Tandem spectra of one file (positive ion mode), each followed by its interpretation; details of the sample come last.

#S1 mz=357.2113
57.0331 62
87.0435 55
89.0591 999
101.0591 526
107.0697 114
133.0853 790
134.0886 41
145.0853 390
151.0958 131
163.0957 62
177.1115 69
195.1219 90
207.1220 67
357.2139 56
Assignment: Likely formula C15H32O9 ([M+H]+, ion C15H33O9+). Likely class: Glycerolipids. (p = 1.00). RT = 162 s.
Chance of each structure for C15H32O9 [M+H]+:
- 0.10 1,3-bis[2-[2-(2-hydroxyethoxy)ethoxy]ethoxy]propan-2-ol, OCCOCCOCCOCC(O)COCCOCCOCCO
- 0.07 OCCOCCOCCOCCOCC(O)COCCOCCO (in silico)
- 0.83 other

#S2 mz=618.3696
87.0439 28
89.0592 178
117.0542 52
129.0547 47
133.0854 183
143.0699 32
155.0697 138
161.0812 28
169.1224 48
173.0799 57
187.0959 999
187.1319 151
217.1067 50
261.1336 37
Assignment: Likely formula C27H52O14 ([M+NH4]+, ion C27H56NO14+). (p = 0.96). RT = 344 s.
Chance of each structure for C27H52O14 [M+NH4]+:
- 0.09 COC(=O)CCCCC(=O)OCCOCCOCCOCCOCCOCCOCCOCCOCCOCCO (in silico)
- 0.08 COCCOCCOCCOCCOCCOCCOCCOCCOCCOCCOC(=O)CCCCC(=O)O
- 0.83 other

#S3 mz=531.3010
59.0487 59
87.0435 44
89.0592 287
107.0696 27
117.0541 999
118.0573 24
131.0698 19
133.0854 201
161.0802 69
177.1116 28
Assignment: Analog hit: undecaethylene glycol | OCCOCCOCCOCCOCCOCCOCCOCCOCCOCCOCCO | [M+H]+ | delta +27.9949 | +CO. So [M+H]+ of C23H46O13. The link is tentative. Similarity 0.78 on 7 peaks. RT = 269 s

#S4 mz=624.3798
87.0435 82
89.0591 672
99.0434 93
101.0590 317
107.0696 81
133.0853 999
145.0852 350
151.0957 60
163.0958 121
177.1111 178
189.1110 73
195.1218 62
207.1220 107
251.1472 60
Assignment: Likely formula C26H54O15 ([M+NH4]+, ion C26H58NO15+). (p = 0.96). RT = 213 s

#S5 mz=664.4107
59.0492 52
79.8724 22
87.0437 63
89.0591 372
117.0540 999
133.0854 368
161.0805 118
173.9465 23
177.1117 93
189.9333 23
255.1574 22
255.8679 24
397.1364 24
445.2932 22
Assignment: Main product ions: 133.0854 C6H13O3+, 117.0540 C5H9O3+, 89.0591 C4H9O2+. Likely formula C29H58O15 ([M+NH4]+, ion C29H62NO15+). (p = 0.96). RT = 287 s.
Chance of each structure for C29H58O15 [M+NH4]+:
- 0.17 CCOCCOCCOCCOCCOCCOCCOCCOCCOCCOCCOCCOCCOCC(=O)OC
- 0.05 CCOC(=O)CCOCCOCCOCCOCCOCCOCCOCCOCCOCCOCCOCCOCCO
- 0.78 other

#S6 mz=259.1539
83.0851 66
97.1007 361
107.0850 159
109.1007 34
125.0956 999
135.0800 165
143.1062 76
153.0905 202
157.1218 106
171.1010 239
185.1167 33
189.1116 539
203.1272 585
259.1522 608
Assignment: Fragments: 203.1272 C10H19O4+, 189.1116 C9H17O4+, 125.0956 C8H13O+. Likely formula C13H22O5 ([M+H]+, ion C13H23O5+). (p = 0.70). RT = 339 s

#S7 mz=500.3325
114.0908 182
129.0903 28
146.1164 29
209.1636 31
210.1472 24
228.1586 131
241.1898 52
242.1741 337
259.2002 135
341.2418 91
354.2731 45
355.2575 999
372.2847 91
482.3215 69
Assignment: Likely formula C25H45N3O7 ([M+H]+, ion C25H46N3O7+). Likely class: Fatty Acyls. (p = 0.98). RT = 303 s

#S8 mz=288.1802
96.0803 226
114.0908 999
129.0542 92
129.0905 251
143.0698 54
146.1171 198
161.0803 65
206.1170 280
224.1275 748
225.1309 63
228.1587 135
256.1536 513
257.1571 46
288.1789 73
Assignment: Fragment formulas: 256.1536 C13H22NO4+, 224.1275 C12H18NO3+, 206.1170 C12H16NO2+, 129.0905 C7H13O2+, 114.0908 C6H12NO+, 96.0803 C6H10N+. Likely formula C14H25NO5 ([M+H]+, ion C14H26NO5+). Likely class: Fatty Acyls. (p = 1.00). RT = 325 s.
Chance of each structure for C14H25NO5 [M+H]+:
- 0.10 COC(=O)CCCCCNC(=O)CCCCCC(=O)O (in silico)
- 0.05 COC(=O)CCCCCNC(=O)CCCCC(=O)OC (in silico)
- 0.85 other

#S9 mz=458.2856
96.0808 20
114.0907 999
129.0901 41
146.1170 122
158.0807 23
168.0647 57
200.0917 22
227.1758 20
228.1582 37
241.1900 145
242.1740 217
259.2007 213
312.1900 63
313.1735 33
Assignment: Ion formula probably C22H40N3O7+. (p = 0.51). RT = 310 s

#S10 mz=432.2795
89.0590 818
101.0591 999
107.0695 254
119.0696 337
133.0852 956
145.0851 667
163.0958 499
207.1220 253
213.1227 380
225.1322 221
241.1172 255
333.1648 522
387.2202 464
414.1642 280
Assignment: Peaks explained: 145.0851 C7H13O3+, 133.0852 C6H13O3+, 101.0591 C5H9O2+, 89.0590 C4H9O2+. Likely formula C18H38O10 ([M+NH4]+, ion C18H42NO10+). (p = 0.90). RT = 149 s.
Chance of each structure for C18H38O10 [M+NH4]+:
- 0.30 Nonaethylene glycol, OCCOCCOCCOCCOCCOCCOCCOCCOCCO
- 0.70 other

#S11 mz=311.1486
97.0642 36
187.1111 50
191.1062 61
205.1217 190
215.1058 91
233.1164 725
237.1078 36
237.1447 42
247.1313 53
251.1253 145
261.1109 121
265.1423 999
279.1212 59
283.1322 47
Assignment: Fragments: 265.1423 C15H21O4+, 261.1109 C15H17O4+, 233.1164 C14H17O3+, 205.1217 C13H17O2+. Likely formula C16H22O6 ([M+H]+, ion C16H23O6+). (p = 0.95). RT = 332 s

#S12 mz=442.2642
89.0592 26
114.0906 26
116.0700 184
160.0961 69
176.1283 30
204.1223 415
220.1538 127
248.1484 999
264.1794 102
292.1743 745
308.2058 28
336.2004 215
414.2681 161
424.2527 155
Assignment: Fragments: 414.2681 C18H40NO9+, 336.2004 C15H30NO7+, 292.1743 C13H26NO6+, 248.1484 C11H22NO5+, 204.1223 C9H18NO4+, 116.0700 C5H10NO2+. Ion formula probably C19H40NO10+. (p = 0.84). RT = 199 s

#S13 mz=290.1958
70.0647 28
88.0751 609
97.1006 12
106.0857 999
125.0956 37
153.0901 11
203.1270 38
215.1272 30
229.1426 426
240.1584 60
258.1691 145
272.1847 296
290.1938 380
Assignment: Likely formula C14H27NO5 ([M+H]+, ion C14H28NO5+). (p = 1.00). RT = 287 s.
Chance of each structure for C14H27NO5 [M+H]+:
- 0.11 O=C(O)CCCCCCCCC(=O)OCCNCCO (in silico)
- 0.89 other

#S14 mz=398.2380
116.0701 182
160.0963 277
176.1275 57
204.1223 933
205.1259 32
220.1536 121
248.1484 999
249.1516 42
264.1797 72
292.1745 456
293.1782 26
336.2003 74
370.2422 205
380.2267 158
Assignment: Assigned ions: 292.1745 C13H26NO6+, 248.1484 C11H22NO5+, 204.1223 C9H18NO4+, 160.0963 C7H14NO3+. Ion formula C17H36NO9+; adduct and structure open. (p = 0.95). RT = 183 s

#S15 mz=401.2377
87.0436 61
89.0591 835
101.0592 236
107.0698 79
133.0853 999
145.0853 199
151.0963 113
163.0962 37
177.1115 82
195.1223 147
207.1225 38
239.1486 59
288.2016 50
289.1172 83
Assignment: Peaks explained: 133.0853 C6H13O3+, 101.0592 C5H9O2+, 89.0591 C4H9O2+. Likely formula C17H36O10 ([M+H]+, ion C17H37O10+). (p = 0.97). RT = 180 s.
Chance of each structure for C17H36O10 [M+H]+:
- 0.08 OCCOCCOCCOCCOCC(O)COCCOCCOCCO (in silico)
- 0.03 OCCOCCOCCOCCOCC(CO)OCCOCCOCCO (in silico)
- 0.89 other

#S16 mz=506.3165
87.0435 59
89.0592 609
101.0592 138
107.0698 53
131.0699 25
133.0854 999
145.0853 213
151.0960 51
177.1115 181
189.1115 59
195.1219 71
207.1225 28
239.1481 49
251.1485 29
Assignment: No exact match. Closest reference: undecaethylene glycol, OCCOCCOCCOCCOCCOCCOCCOCCOCCOCCOCCO ([M+NH4]+ 520.3328), shifted by -14.0157 (-CH2). Formula C21H44O12, [M+NH4]+. The link is tentative. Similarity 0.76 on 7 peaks. RT = 205 s

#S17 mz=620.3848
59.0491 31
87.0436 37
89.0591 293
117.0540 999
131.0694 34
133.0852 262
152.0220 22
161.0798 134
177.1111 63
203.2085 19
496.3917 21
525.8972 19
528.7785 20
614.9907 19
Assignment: Peaks explained: 117.0540 C5H9O3+, 89.0591 C4H9O2+. Likely formula C27H54O14 ([M+NH4]+, ion C27H58NO14+). (p = 0.98). RT = 277 s.
Chance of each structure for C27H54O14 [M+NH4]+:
- 0.42 CCOCCOCCOCCOCCOCCOCCOCCOCCOCCOCCOCCOCC(=O)OC
- 0.58 other

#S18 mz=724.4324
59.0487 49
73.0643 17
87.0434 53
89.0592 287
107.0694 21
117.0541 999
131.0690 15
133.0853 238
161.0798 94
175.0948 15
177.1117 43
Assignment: Fragments: 161.0798 C7H13O4+, 133.0853 C6H13O3+, 117.0541 C5H9O3+, 89.0592 C4H9O2+, 87.0434 C4H7O2+, 59.0487 C3H7O+. Likely formula C31H62O17 ([M+NH4]+, ion C31H66NO17+). Likely class: Carboxylic acids and derivatives. (p = 0.96). RT = 299 s.
Chance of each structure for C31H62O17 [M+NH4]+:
- 0.44 COC(=O)COCCOCCOCCOCCOCCOCCOCCOCCOCCOCCOCCOCCOCCOCCO
- 0.09 O=C(O)CCOCCOCCOCCOCCOCCOCCOCCOCCOCCOCCOCCOCCOCCOCCO
- 0.47 other

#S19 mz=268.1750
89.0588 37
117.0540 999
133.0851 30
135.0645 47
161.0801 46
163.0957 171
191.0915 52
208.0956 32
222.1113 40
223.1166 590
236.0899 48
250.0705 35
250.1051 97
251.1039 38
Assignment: Main product ions: 223.1166 C9H19O6+, 117.0540 C5H9O3+. Likely formula C11H22O6 ([M+NH4]+, ion C11H26NO6+). Likely class: Carboxylic acids and derivatives. (p = 0.95). RT = 153 s.
Chance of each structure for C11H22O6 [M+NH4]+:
- 0.11 methyl 2-[2-[2-(2-ethoxyethoxy)ethoxy]ethoxy]acetate, CCOCCOCCOCCOCC(=O)OC
- 0.89 other

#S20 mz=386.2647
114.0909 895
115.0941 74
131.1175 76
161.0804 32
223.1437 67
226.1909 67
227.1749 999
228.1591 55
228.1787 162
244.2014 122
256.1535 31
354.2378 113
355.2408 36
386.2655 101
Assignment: Assigned ions: 227.1749 C12H23N2O2+, 114.0909 C6H12NO+. Likely formula C19H35N3O5 ([M+H]+, ion C19H36N3O5+). Likely class: Fatty Acyls. (p = 0.99). RT = 242 s

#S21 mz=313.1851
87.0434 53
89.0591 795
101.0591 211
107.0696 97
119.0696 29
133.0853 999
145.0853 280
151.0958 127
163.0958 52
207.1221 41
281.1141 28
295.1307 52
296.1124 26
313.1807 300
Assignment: Fragments: 145.0853 C7H13O3+, 133.0853 C6H13O3+, 89.0591 C4H9O2+. Likely formula C13H28O8 ([M+H]+, ion C13H29O8+). (p = 1.00). RT = 153 s

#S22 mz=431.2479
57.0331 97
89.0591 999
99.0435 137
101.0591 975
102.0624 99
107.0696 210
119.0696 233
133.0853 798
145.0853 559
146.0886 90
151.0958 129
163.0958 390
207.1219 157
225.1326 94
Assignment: Assigned ions: 133.0853 C6H13O3+, 101.0591 C5H9O2+, 89.0591 C4H9O2+. Likely formula C18H38O11 ([M+H]+, ion C18H39O11+). Likely class: Organooxygen compounds. (p = 0.99). RT = 165 s

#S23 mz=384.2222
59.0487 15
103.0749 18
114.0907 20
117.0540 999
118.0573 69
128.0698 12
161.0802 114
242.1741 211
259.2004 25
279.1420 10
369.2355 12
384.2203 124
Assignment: Peaks explained: 242.1741 C13H24NO3+, 161.0802 C7H13O4+, 117.0540 C5H9O3+. Ion formula C16H34NO9+; adduct and structure open. Likely class: Carboxylic acids and derivatives. (p = 0.91). RT = 256 s

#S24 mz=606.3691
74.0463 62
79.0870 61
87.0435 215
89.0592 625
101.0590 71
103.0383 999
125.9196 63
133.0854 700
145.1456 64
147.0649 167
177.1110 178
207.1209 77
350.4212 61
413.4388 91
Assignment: Fragment formulas: 133.0854 C6H13O3+, 103.0383 C4H7O3+. Likely formula C26H52O14 ([M+NH4]+, ion C26H56NO14+). (p = 0.94). RT = 245 s.
Chance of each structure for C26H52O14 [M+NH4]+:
- 0.11 CCOC(=O)COCCOCCOCCOCCOCCOCCOCCOCCOCCOCCOCCO (in silico)
- 0.06 COC(=O)CCOCCOCCOCCOCCOCCOCCOCCOCCOCCOCCOCCO
- 0.83 other

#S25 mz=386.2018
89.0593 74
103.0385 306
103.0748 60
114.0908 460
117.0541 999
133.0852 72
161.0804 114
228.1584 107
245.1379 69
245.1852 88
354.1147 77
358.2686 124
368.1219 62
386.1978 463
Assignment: Main product ions: 228.1584 C12H22NO3+, 161.0804 C7H13O4+, 133.0852 C6H13O3+, 117.0541 C5H9O3+, 103.0385 C4H7O3+, 89.0593 C4H9O2+. Ion formula C15H32NO10+; adduct and structure open. Likely class: Carboxylic acids and derivatives. (p = 0.98). RT = 226 s

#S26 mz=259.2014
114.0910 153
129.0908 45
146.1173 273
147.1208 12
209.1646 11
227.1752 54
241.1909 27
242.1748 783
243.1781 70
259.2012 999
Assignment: Fragments: 242.1748 C13H24NO3+, 227.1752 C12H23N2O2+, 146.1173 C7H16NO2+, 129.0908 C7H13O2+, 114.0910 C6H12NO+. Likely formula C13H26N2O3 ([M+H]+, ion C13H27N2O3+). Likely class: Fatty Acyls. (p = 1.00). RT = 179 s.
Chance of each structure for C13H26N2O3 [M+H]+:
- 0.21 methyl 6-(6-aminohexanoylamino)hexanoate, COC(=O)CCCCCNC(=O)CCCCCN (in silico)
- 0.79 other

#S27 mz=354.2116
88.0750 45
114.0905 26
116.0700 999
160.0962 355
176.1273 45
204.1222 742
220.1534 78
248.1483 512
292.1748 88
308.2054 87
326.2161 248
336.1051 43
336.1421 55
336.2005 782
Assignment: Assigned ions: 336.2005 C15H30NO7+, 116.0700 C5H10NO2+. Likely formula C15H31NO8 ([M+H]+, ion C15H32NO8+). (p = 0.96). RT = 167 s

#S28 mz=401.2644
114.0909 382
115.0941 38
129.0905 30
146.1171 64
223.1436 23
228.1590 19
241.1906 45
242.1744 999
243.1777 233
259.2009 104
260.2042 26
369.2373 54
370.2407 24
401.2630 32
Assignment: Peaks explained: 242.1744 C13H24NO3+, 114.0909 C6H12NO+. Likely formula C20H36N2O6 ([M+H]+, ion C20H37N2O6+). Likely class: Fatty Acyls. (p = 0.99). RT = 337 s.
Chance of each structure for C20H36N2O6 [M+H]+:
- 0.14 COC(=O)CCCCCNC(=O)CCCCCNC(=O)CCCCC(=O)OC (in silico)
- 0.86 other

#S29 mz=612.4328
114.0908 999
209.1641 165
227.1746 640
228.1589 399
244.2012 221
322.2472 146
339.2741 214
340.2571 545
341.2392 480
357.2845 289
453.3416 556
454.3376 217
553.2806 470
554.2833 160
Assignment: Fragment formulas: 453.3416 C24H45N4O4+, 340.2571 C18H34N3O3+, 227.1746 C12H23N2O2+, 114.0908 C6H12NO+. Likely formula C31H57N5O7 ([M+H]+, ion C31H58N5O7+). (p = 0.94). RT = 281 s.
Chance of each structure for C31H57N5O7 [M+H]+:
- 0.10 COC(=O)CCCCC(=O)NCCCCCC(=O)NCCCCCC(=O)NCCCCCC(=O)NCCCCCC(N)=O (in silico)
- 0.90 other

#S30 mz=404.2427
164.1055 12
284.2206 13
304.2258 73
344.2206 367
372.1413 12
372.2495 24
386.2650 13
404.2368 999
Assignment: Main product ions: 344.2206 C21H30NO3+, 304.2258 C19H30NO2+. Ion formula C23H34NO5+; adduct and structure open. (p = 0.99). RT = 309 s

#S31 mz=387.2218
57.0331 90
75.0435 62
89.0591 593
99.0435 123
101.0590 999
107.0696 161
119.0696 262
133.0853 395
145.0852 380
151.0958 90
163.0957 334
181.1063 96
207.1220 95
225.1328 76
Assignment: Peaks explained: 133.0853 C6H13O3+, 101.0590 C5H9O2+, 89.0591 C4H9O2+. Likely formula C16H34O10 ([M+H]+, ion C16H35O10+). (p = 0.98). RT = 146 s.
Chance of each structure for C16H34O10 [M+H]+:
- 0.11 OCCOCCOCC(O)COCCOCC(O)COCCOCCO (in silico)
- 0.05 OCCOCC(COCCOCC(COCCO)OCCO)OCCO
- 0.84 other

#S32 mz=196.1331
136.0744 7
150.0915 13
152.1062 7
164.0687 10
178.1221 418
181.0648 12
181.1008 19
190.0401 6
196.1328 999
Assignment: Ion formula C11H18NO2+; adduct and structure open. (p = 1.00). RT = 319 s

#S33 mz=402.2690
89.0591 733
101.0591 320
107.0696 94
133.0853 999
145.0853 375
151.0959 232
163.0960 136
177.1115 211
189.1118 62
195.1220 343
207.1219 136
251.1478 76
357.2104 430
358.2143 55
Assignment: Assigned ions: 133.0853 C6H13O3+, 89.0591 C4H9O2+. Likely formula C17H36O9 ([M+NH4]+, ion C17H40NO9+). (p = 0.90). RT = 163 s

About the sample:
Source given for the study: environmental samples
MS platform: LTQ Orbitrap Elite
Extract: PPL solid-phase extraction
Setting: surf zone
Site: Border Field
Method: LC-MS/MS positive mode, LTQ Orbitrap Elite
Latitude and longitude as deposited: 32.54 N, 117.13 W
Material: seawater or river water
Study: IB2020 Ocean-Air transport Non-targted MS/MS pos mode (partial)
